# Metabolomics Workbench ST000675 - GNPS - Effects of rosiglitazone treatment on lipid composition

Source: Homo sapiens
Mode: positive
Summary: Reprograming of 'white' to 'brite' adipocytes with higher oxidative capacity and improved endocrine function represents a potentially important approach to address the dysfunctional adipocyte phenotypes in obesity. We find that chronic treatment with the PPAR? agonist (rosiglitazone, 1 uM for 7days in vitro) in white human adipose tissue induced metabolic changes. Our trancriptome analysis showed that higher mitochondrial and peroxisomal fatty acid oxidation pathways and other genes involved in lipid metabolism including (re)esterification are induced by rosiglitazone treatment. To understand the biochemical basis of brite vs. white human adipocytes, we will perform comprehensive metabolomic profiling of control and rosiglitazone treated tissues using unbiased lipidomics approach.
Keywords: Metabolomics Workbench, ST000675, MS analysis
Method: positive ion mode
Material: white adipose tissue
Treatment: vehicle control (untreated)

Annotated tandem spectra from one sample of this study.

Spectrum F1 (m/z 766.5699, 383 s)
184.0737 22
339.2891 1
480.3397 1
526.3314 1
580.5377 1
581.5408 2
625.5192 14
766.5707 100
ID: ether phosphatidylcholine; PC O-36:5; C44H80NO7P; [M+H]+.
Peak formulas, by exact mass: m/z 184.0737 C5H15NO4P+; m/z 339.2891 C21H39O3+; m/z 766.5707 C44H81NO7P+ (precursor)

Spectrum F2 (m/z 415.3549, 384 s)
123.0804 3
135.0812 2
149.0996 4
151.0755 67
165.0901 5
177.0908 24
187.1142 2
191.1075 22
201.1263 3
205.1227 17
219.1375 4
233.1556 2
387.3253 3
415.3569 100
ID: The ion is C28H47O2+.
Ranked candidates for C28H46O2 [M+H]+: CC(C)=CCCC(C)CCCC(C)CCCC1(C)CCc2cc(O)c(C)c(C)c2O1, p=0.15; CC(C)=CCCC(C)CCCC(C)CCCC1(C)CCc2c(C)c(O)cc(C)c2O1, p=0.07; other, p=0.78
Peak formulas, by exact mass: m/z 123.0804 C8H11O+; m/z 151.0755 C9H11O2+; m/z 165.0901 C10H13O2+; m/z 177.0908 C11H13O2+; m/z 191.1075 C12H15O2+; m/z 201.1263 C14H17O+; m/z 205.1227 C13H17O2+; m/z 219.1375 C14H19O2+; m/z 387.3253 C26H43O2+; m/z 415.3569 C28H47O2+ (precursor)

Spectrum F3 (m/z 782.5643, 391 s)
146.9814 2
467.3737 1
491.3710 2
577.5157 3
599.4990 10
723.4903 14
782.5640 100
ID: Lipid PC 34:1 (C42H82NO8P, [M+Na]+); chains and positions are not fixed.
Peak formulas, by exact mass: m/z 146.9814 C2H5NaO4P+; m/z 723.4903 C39H73NaO8P+; m/z 782.5640 C42H82NNaO8P+ (precursor)

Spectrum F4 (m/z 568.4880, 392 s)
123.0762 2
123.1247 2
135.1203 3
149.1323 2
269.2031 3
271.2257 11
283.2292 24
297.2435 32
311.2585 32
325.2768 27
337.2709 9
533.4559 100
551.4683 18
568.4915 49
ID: The ion is C34H66NO5+.
Peak formulas, by exact mass: m/z 271.2257 C16H31O3+; m/z 283.2292 C20H29N+•; m/z 297.2435 C18H33O3+; m/z 311.2585 C19H35O3+; m/z 533.4559 C34H61O4+; m/z 551.4683 C34H63O5+; m/z 568.4915 C34H66NO5+ (precursor)

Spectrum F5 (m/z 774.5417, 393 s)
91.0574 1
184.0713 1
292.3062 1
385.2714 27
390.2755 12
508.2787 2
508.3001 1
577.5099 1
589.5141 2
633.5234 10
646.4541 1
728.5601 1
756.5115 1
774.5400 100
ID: C45H77NO7P+; most likely C45H76NO7P as [M+H]+. No structure assigned.
Peak formulas, by exact mass: m/z 385.2714 C18H42O6P+; m/z 390.2755 C20H41NO4P+; m/z 774.5400 C45H77NO7P+ (precursor)

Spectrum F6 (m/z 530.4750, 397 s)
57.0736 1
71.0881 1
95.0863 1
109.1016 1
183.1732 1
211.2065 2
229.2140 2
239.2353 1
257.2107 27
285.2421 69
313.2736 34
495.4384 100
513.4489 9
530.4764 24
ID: DG 28:0, C31H60O5, [M+NH4]+; diacylglycerol by its class-specific fragments.
Peak formulas, by exact mass: m/z 257.2107 C15H29O3+; m/z 285.2421 C17H33O3+; m/z 313.2736 C19H37O3+; m/z 495.4384 C31H59O4+; m/z 513.4489 C31H61O5+; m/z 530.4764 C31H64NO5+ (precursor)

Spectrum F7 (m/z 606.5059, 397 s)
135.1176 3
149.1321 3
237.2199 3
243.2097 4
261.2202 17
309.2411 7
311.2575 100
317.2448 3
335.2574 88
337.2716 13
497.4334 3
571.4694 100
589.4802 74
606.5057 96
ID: Lipid: DG 16:1_18:3 (C37H64O5, [M+NH4]+).
Peak formulas, by exact mass: m/z 261.2202 C18H29O+; m/z 309.2411 C19H33O3+; m/z 311.2575 C19H35O3+; m/z 335.2574 C21H35O3+; m/z 571.4694 C37H63O4+; m/z 589.4802 C37H65O5+; m/z 606.5057 C37H68NO5+ (precursor)

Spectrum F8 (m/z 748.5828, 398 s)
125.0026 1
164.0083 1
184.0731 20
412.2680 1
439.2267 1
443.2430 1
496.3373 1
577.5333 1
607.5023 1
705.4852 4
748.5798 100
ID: Fragments are those of a phosphatidylcholine. Mass fits PC 33:0, C41H82NO8P, as [M+H]+.
Peak formulas, by exact mass: m/z 184.0731 C5H15NO4P+; m/z 496.3373 C24H51NO7P+; m/z 748.5798 C41H83NO8P+ (precursor)

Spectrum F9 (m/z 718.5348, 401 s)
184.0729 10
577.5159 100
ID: The ion is C39H77NO8P+.
Peak formulas, by exact mass: m/z 184.0729 C5H15NO4P+; m/z 577.5159 C37H69O4+

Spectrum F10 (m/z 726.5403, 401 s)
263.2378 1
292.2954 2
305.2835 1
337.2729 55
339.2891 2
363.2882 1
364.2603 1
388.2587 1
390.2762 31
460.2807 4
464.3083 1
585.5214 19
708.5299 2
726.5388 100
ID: Lipid PE O-36:4 (C41H76NO7P, [M+H]+); chains and positions are not fixed.
Peak formulas, by exact mass: m/z 337.2729 C21H37O3+; m/z 339.2891 C21H39O3+; m/z 390.2762 C20H41NO4P+; m/z 460.2807 C23H43NO6P+; m/z 585.5214 C39H69O3+; m/z 726.5388 C41H77NO7P+ (precursor)

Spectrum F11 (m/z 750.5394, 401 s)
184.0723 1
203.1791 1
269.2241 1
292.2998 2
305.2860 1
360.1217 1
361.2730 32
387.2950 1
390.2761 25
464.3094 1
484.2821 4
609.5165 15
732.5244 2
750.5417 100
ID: C43H77NO7P+; most likely C43H76NO7P as [M+H]+. No structure assigned.
Peak formulas, by exact mass: m/z 292.2998 C20H38N+; m/z 361.2730 C23H37O3+; m/z 390.2761 C20H41NO4P+; m/z 484.2821 C25H43NO6P+; m/z 750.5417 C43H77NO7P+ (precursor)

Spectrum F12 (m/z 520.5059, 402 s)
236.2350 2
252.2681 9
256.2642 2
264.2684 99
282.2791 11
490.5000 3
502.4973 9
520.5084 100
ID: The ion is C34H66NO2+.
Peak formulas, by exact mass: m/z 252.2681 C17H34N+; m/z 264.2684 C18H34N+; m/z 282.2791 C18H36NO+; m/z 502.4973 C34H64NO+; m/z 520.5084 C34H66NO2+ (precursor)

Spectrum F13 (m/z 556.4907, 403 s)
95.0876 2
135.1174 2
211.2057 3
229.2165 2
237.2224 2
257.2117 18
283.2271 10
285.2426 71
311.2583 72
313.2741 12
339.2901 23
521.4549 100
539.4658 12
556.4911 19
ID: [M+NH4]+ of DG 14:0_16:1, C33H62O5 (rule-based lipid annotation). Chain lengths come from the fragments; sn-positions and double-bond positions are open.
Peak formulas, by exact mass: m/z 257.2117 C15H29O3+; m/z 283.2271 C17H31O3+; m/z 285.2426 C17H33O3+; m/z 311.2583 C19H35O3+; m/z 313.2741 C19H37O3+; m/z 339.2901 C21H39O3+; m/z 521.4549 C33H61O4+; m/z 539.4658 C33H63O5+; m/z 556.4911 C33H66NO5+ (precursor)

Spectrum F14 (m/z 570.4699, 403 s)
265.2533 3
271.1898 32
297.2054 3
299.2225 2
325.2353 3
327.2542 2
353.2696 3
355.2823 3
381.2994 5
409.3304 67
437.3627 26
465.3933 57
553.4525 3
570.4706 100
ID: [M+NH4]+ of TG 30:1, C33H60O6 (rule-based lipid annotation).
Peak formulas, by exact mass: m/z 265.2533 C18H33O+; m/z 271.1898 C15H27O4+; m/z 297.2054 C17H29O4+; m/z 353.2696 C21H37O4+; m/z 355.2823 C21H39O4+; m/z 381.2994 C23H41O4+; m/z 409.3304 C25H45O4+; m/z 437.3627 C27H49O4+; m/z 465.3933 C29H53O4+; m/z 570.4706 C33H64NO6+ (precursor)

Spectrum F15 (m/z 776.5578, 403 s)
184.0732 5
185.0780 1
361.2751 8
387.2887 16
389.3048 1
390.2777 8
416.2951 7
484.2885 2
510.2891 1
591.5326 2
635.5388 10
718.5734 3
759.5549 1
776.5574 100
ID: The ion is C45H79NO7P+.
Peak formulas, by exact mass: m/z 184.0732 C5H15NO4P+; m/z 361.2751 C23H37O3+; m/z 387.2887 C25H39O3+; m/z 389.3048 C25H41O3+; m/z 591.5326 C38H71O4+; m/z 776.5574 C45H79NO7P+ (precursor)

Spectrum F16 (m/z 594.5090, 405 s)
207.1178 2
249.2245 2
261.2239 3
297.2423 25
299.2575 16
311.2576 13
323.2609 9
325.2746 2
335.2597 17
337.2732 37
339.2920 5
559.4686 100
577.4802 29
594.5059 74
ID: Lipid: DG 33:3 (C36H64O5, [M+NH4]+). Sum composition; the individual chains are not resolved.
Peak formulas, by exact mass: m/z 297.2423 C18H33O3+; m/z 299.2575 C18H35O3+; m/z 311.2576 C19H35O3+; m/z 335.2597 C21H35O3+; m/z 337.2732 C21H37O3+; m/z 339.2920 C21H39O3+; m/z 577.4802 C36H65O5+; m/z 594.5059 C36H68NO5+ (precursor)

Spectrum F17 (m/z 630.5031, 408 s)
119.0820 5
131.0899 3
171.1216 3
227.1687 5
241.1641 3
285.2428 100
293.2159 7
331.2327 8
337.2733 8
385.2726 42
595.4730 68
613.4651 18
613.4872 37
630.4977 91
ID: Level 3: DG 14:0_22:6 | C39H64O5 | [M+NH4]+. Double-bond positions are not determined.
Peak formulas, by exact mass: m/z 285.2428 C17H33O3+; m/z 337.2733 C21H37O3+; m/z 385.2726 C25H37O3+; m/z 595.4730 C39H63O4+; m/z 613.4872 C39H65O5+

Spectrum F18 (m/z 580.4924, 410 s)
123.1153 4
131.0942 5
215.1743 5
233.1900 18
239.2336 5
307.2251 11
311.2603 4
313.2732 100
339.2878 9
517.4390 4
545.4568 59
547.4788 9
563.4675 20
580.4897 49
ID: Head-group and chain ions give diacylglycerol: DG 16:0_16:3, C35H62O5, [M+NH4]+. Chain lengths come from the fragments; sn-positions and double-bond positions are open.
Peak formulas, by exact mass: m/z 233.1900 C16H25O+; m/z 307.2251 C19H31O3+; m/z 313.2732 C19H37O3+; m/z 339.2878 C21H39O3+; m/z 545.4568 C35H61O4+; m/z 563.4675 C35H63O5+; m/z 580.4897 C35H66NO5+ (precursor)

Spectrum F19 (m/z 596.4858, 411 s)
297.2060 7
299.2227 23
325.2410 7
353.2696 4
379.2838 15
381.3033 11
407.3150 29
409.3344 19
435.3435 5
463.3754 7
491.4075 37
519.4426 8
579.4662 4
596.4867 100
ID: triacylglycerol; TG 32:2; C35H62O6; [M+NH4]+.
Peak formulas, by exact mass: m/z 297.2060 C17H29O4+; m/z 299.2227 C17H31O4+; m/z 325.2410 C22H31NO+•; m/z 353.2696 C21H37O4+; m/z 379.2838 C23H39O4+; m/z 407.3150 C25H43O4+; m/z 409.3344 C25H45O4+; m/z 491.4075 C31H55O4+; m/z 519.4426 C33H59O4+; m/z 579.4662 C35H63O6+; m/z 596.4867 C35H66NO6+ (precursor)

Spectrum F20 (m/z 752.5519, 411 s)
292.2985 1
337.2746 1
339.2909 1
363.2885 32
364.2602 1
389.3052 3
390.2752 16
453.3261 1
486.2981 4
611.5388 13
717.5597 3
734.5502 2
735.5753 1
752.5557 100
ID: C43H79NO7P+; most likely C43H78NO7P as [M+H]+. No structure assigned.
Peak formulas, by exact mass: m/z 363.2885 C23H39O3+; m/z 364.2602 C18H39NO4P+; m/z 389.3052 C25H41O3+; m/z 390.2752 C20H41NO4P+; m/z 486.2981 C25H45NO6P+; m/z 611.5388 C41H71O3+; m/z 734.5502 C43H77NO6P+; m/z 752.5557 C43H79NO7P+ (precursor)

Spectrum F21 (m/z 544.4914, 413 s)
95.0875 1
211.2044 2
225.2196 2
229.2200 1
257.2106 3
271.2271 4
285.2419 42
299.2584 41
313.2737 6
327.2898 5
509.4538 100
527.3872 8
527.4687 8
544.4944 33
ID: diacylglycerol; DG 14:0_15:0; C32H62O5; [M+NH4]+. The spectrum gives chain length, not branching or attachment site.
Peak formulas, by exact mass: m/z 271.2271 C16H31O3+; m/z 285.2419 C17H33O3+; m/z 299.2584 C18H35O3+; m/z 313.2737 C19H37O3+; m/z 327.2898 C20H39O3+; m/z 509.4538 C32H61O4+; m/z 527.4687 C32H63O5+; m/z 544.4944 C32H66NO5+ (precursor)

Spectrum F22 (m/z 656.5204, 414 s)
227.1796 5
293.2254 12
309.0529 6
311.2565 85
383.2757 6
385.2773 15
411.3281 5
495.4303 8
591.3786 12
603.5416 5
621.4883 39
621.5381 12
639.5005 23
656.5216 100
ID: Lipid: DG 16:1_22:6 (C41H66O5, [M+NH4]+). Double-bond positions are not determined.
Peak formulas, by exact mass: m/z 227.1796 C17H23+; m/z 293.2254 C22H29+; m/z 311.2565 C19H35O3+; m/z 411.3281 C28H43O2+; m/z 621.4883 C41H65O4+; m/z 639.5005 C41H67O5+; m/z 656.5216 C41H70NO5+ (precursor)

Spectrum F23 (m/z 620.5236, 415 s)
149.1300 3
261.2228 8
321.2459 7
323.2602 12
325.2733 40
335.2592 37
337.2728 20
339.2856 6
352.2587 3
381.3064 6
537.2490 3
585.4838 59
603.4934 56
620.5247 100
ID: Fragments are those of a diacylglycerol. Mass fits DG 35:4, C38H66O5, as [M+NH4]+.
Peak formulas, by exact mass: m/z 261.2228 C18H29O+; m/z 321.2459 C23H31N+•; m/z 323.2602 C20H35O3+; m/z 325.2733 C20H37O3+; m/z 335.2592 C21H35O3+; m/z 337.2728 C21H37O3+; m/z 620.5247 C38H70NO5+ (precursor)

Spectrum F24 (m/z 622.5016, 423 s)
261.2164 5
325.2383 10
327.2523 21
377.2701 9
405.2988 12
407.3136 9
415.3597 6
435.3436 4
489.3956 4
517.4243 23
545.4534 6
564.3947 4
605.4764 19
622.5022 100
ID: [M+NH4]+ of TG 34:3, C37H64O6 (rule-based lipid annotation). Sum composition; the individual chains are not resolved.
Peak formulas, by exact mass: m/z 325.2383 C19H33O4+; m/z 327.2523 C19H35O4+; m/z 377.2701 C23H37O4+; m/z 405.2988 C25H41O4+; m/z 407.3136 C25H43O4+; m/z 415.3597 C28H47O2+; m/z 489.3956 C31H53O4+; m/z 517.4243 C33H57O4+; m/z 545.4534 C35H61O4+; m/z 605.4764 C37H65O6+; m/z 622.5022 C37H68NO6+ (precursor)

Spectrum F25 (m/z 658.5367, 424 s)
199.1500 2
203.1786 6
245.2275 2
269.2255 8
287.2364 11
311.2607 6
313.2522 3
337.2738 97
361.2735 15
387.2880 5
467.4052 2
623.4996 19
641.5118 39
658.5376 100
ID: Fragments are those of a diacylglycerol. Mass fits DG 18:2_20:4, C41H68O5, as [M+NH4]+. Chain lengths come from the fragments; sn-positions and double-bond positions are open.
Peak formulas, by exact mass: m/z 203.1786 C15H23+; m/z 269.2255 C20H29+; m/z 287.2364 C20H31O+; m/z 337.2738 C21H37O3+; m/z 361.2735 C23H37O3+; m/z 387.2880 C25H39O3+; m/z 641.5118 C41H69O5+; m/z 658.5376 C41H72NO5+ (precursor)

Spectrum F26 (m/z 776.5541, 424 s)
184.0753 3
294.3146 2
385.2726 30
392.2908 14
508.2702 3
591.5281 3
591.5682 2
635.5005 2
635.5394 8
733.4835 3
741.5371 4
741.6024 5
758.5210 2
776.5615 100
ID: The ion is C45H79NO7P+.
Peak formulas, by exact mass: m/z 184.0753 C12H10NO+; m/z 294.3146 C20H40N+; m/z 392.2908 C20H43NO4P+; m/z 591.5682 C39H75O3+; m/z 635.5394 C43H71O3+; m/z 776.5615 C45H79NO7P+ (precursor)

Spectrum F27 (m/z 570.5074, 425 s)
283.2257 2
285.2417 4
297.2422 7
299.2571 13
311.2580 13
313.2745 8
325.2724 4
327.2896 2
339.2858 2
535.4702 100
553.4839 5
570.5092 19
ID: C34H68NO5+; most likely C34H64O5 as [M+NH4]+. No structure assigned.
Peak formulas, by exact mass: m/z 285.2417 C17H33O3+; m/z 297.2422 C18H33O3+; m/z 299.2571 C18H35O3+; m/z 311.2580 C19H35O3+; m/z 313.2745 C19H37O3+; m/z 535.4702 C34H63O4+; m/z 553.4839 C34H65O5+; m/z 570.5092 C34H68NO5+ (precursor)

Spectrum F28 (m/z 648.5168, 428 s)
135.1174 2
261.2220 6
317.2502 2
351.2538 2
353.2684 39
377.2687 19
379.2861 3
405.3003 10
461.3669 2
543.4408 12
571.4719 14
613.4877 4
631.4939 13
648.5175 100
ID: C39H70NO6+; most likely C39H66O6 as [M+NH4]+. No structure assigned.
Peak formulas, by exact mass: m/z 135.1174 C10H15+; m/z 261.2220 C18H29O+; m/z 351.2538 C21H35O4+; m/z 353.2684 C21H37O4+; m/z 377.2687 C23H37O4+; m/z 379.2861 C23H39O4+; m/z 405.3003 C25H41O4+; m/z 543.4408 C35H59O4+; m/z 571.4719 C37H63O4+; m/z 631.4939 C39H67O6+; m/z 648.5175 C39H70NO6+ (precursor)

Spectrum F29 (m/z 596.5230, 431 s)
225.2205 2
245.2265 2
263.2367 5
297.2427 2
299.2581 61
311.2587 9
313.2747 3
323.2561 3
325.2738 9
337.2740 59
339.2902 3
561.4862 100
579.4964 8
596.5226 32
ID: Level 3: DG 15:0_18:2 | C36H66O5 | [M+NH4]+. Double-bond positions are not determined.
Peak formulas, by exact mass: m/z 263.2367 C18H31O+; m/z 299.2581 C18H35O3+; m/z 311.2587 C19H35O3+; m/z 325.2738 C20H37O3+; m/z 337.2740 C21H37O3+; m/z 561.4862 C36H65O4+; m/z 579.4964 C36H67O5+; m/z 596.5226 C36H70NO5+ (precursor)

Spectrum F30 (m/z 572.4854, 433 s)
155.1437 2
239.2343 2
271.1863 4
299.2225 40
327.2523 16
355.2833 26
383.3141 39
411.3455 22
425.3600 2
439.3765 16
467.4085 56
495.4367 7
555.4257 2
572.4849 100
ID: Lipid: TG 30:0 (C33H62O6, [M+NH4]+).
Peak formulas, by exact mass: m/z 299.2225 C17H31O4+; m/z 327.2523 C19H35O4+; m/z 355.2833 C21H39O4+; m/z 383.3141 C23H43O4+; m/z 411.3455 C25H47O4+; m/z 439.3765 C27H51O4+; m/z 467.4085 C29H55O4+; m/z 572.4849 C33H66NO6+ (precursor)

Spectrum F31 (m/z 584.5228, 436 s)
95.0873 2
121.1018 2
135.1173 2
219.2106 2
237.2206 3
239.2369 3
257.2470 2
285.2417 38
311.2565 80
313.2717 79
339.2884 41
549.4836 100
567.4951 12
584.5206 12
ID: Level 3: DG 32:1 | C35H66O5 | [M+NH4]+.
Peak formulas, by exact mass: m/z 285.2417 C17H33O3+; m/z 311.2565 C19H35O3+; m/z 339.2884 C21H39O3+; m/z 567.4951 C35H67O5+; m/z 584.5206 C35H70NO5+ (precursor)

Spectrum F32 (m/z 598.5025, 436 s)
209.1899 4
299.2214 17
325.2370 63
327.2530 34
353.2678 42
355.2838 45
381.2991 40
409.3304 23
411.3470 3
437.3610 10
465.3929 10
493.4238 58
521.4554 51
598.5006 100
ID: triacylglycerol; TG 32:1; C35H64O6; [M+NH4]+. Only the total of carbons and double bonds is known.
Peak formulas, by exact mass: m/z 209.1899 C14H25O+; m/z 299.2214 C17H31O4+; m/z 325.2370 C19H33O4+; m/z 327.2530 C19H35O4+; m/z 353.2678 C21H37O4+; m/z 355.2838 C21H39O4+; m/z 381.2991 C23H41O4+; m/z 409.3304 C25H45O4+; m/z 411.3470 C25H47O4+; m/z 437.3610 C27H49O4+; m/z 465.3929 C29H53O4+; m/z 493.4238 C31H57O4+; m/z 521.4554 C33H61O4+; m/z 598.5006 C35H68NO6+ (precursor)

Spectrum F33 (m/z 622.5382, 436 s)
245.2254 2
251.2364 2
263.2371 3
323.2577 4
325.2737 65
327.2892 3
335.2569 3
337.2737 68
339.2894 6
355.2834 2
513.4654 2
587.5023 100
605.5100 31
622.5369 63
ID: Level 3: DG 17:1_18:2 | C38H68O5 | [M+NH4]+.
Peak formulas, by exact mass: m/z 325.2737 C20H37O3+; m/z 337.2737 C21H37O3+; m/z 339.2894 C21H39O3+; m/z 587.5023 C38H67O4+; m/z 622.5369 C38H72NO5+ (precursor)
